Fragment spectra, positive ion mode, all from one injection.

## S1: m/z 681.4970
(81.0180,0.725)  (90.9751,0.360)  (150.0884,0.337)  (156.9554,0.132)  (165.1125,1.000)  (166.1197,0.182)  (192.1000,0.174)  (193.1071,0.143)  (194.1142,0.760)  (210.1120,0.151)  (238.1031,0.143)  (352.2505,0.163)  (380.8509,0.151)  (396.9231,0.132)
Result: Not annotated. Observed at 18.1 min.

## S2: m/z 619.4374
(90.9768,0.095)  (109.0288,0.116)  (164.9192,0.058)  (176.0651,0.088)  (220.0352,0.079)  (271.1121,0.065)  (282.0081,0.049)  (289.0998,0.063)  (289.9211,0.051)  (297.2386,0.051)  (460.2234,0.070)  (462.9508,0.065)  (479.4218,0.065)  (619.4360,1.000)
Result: Not annotated. Observed at 18.6 min.

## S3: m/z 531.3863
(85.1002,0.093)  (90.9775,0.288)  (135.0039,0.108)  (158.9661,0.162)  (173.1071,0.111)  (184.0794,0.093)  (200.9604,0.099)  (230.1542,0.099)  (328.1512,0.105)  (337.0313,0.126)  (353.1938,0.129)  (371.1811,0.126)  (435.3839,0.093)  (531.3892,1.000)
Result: No annotation. Observed at 19.1 min.

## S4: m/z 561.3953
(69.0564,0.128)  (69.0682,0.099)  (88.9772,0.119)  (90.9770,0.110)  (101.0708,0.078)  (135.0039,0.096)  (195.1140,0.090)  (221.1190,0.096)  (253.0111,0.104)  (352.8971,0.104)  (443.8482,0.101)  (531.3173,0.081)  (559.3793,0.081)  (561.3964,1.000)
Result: Unknown. Observed at 18.0 min.

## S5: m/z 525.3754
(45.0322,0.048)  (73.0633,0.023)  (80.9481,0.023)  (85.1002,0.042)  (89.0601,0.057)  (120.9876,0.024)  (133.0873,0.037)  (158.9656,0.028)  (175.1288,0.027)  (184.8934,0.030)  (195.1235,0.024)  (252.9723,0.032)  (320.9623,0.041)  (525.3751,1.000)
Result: No confident match or formula. Observed at 20.4 min.

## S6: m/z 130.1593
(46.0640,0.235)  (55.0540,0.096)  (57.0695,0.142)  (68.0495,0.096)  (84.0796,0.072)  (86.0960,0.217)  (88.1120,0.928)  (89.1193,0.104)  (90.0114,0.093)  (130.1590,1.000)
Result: The ion is C8H20N+. Class: Organonitrogen compounds. Observed at 20.6 min.
Peak formulas, by exact mass: m/z 55.0540 C4H7+ loss of C4H13N | m/z 57.0695 C4H9+ loss of C4H11N | m/z 86.0960 C5H12N+ loss of C3H8 | m/z 88.1120 C5H14N+ loss of C3H6 | m/z 130.1590 C8H20N+ precursor

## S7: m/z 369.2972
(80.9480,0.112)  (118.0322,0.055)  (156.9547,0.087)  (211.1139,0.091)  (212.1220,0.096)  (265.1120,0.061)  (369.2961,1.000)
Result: No annotation. Observed at 19.2 min.

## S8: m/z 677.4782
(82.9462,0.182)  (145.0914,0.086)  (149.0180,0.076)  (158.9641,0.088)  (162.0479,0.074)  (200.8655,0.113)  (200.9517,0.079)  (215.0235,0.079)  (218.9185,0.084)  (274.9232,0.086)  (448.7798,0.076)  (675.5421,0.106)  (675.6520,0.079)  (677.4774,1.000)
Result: Unknown. Observed at 19.2 min.

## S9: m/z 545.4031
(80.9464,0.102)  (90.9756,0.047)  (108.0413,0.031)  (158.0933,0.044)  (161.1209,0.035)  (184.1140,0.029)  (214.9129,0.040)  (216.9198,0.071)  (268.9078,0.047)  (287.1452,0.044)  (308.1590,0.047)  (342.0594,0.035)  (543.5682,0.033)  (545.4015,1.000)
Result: No annotation. Observed at 19.4 min.

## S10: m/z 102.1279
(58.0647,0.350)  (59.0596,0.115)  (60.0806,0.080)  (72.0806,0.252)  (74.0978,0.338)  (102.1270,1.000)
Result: C6H16N+; most likely C6H15N as [M+H]+. No structure assigned. Class: Organonitrogen compounds. Observed at 19.7 min.
Chance of each structure for C6H15N [M+H]+: Triethylamine, CCN(CC)CC: 0.38 | hexylamine, CCCCCCN: 0.25 | 2-hexanamine, CCCCC(C)N: 0.06 | something else: 0.31
Peak formulas, by exact mass: m/z 58.0647 C3H8N+ loss of C3H8 | m/z 60.0806 C3H10N+ loss of C3H6 | m/z 72.0806 C4H10N+ loss of C2H6 | m/z 102.1270 C6H16N+ precursor

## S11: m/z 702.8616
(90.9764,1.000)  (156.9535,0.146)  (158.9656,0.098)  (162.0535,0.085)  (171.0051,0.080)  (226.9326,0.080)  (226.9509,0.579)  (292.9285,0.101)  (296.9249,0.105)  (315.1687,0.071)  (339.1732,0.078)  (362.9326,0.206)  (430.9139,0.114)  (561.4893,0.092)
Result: No confident match or formula. Observed at 20.2 min.

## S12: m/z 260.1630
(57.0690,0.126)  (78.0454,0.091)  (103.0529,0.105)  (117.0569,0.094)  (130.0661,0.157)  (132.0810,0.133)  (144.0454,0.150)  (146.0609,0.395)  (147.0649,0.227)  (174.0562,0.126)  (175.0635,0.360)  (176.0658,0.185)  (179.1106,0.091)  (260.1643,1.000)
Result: Unassigned. Observed at 19.1 min.

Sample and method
Sample origin: Pseudomonas aeruginosa
Acquired on: timsTOF Pro
This injection: strain: isolate F2165; method: reversed-phase C18 LC-MS, ESI positive, timsTOF Pro; extract: methanol; material: bacterial cell pellet; time: grown to OD600 about 2; medium: LB medium
Title: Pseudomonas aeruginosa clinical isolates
Keywords: Pseudomonas aeruginosa
